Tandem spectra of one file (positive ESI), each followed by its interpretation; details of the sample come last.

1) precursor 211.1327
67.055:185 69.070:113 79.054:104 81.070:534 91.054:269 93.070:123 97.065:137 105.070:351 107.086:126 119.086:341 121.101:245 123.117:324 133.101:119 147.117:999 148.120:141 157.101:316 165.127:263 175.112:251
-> Assigned ions: 147.117 C11H15+, 105.070 C8H9+, 81.070 C6H9+. Composition C12H19O3+; not identified further. It comes off at 3.5 min.

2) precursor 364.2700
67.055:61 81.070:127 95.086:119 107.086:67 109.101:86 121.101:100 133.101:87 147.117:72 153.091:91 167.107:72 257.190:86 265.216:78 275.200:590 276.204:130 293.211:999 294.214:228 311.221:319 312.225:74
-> Main product ions: 311.221 C18H31O4+, 293.211 C18H29O3+, 275.200 C18H27O2+, 81.070 C6H9+. C18H38NO6+; most likely C18H34O6 as [M+NH4]+. No structure assigned. Likely class: Fatty Acyls. It comes off at 3.7 min.
Ranked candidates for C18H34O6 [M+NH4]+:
Phloionic acid, O=C(O)CCCCCCCC(O)C(O)CCCCCCCC(=O)O, p=46%
other, p=54%

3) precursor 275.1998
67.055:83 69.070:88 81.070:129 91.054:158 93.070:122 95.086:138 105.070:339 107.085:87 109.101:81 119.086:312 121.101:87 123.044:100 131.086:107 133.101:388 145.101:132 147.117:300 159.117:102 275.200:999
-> Fragments: 119.086 C9H11+, 105.070 C8H9+. Level 4: C18H27O2+. It comes off at 3.2 min.

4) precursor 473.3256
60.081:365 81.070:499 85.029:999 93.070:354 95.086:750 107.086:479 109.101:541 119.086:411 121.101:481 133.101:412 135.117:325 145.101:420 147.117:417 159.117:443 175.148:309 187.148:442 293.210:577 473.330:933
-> Assigned ions: 293.210 C18H29O3+, 109.101 C8H13+, 95.086 C7H11+, 85.029 C4H5O2+. Composition C29H45O5+; not identified further. It comes off at 3.8 min.

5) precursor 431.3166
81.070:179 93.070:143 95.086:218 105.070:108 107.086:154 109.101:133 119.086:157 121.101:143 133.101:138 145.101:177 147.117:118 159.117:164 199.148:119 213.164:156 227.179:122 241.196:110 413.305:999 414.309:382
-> Fragments: 413.305 C27H41O3+, 95.086 C7H11+, 81.070 C6H9+. Composition C27H43O4+; not identified further. Likely class: Steroids and steroid derivatives. It comes off at 3.9 min.

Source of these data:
Sample origin: Mus musculus
Mass spectrometer: Q Exactive
Preparation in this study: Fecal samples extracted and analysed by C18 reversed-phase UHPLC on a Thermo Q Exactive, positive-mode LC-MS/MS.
Treatment: sleep disruption
Material: feces
Strain: C57BL/6N
Medium: regular chow diet
Latitude and longitude as deposited: 42.06 N, 87.67 W
Method: C18 RP UHPLC, Q Exactive, positive mode
Time: day 4 of sleep disruption
Study: ONR MouseStudy
Tags: Sleep Disruption
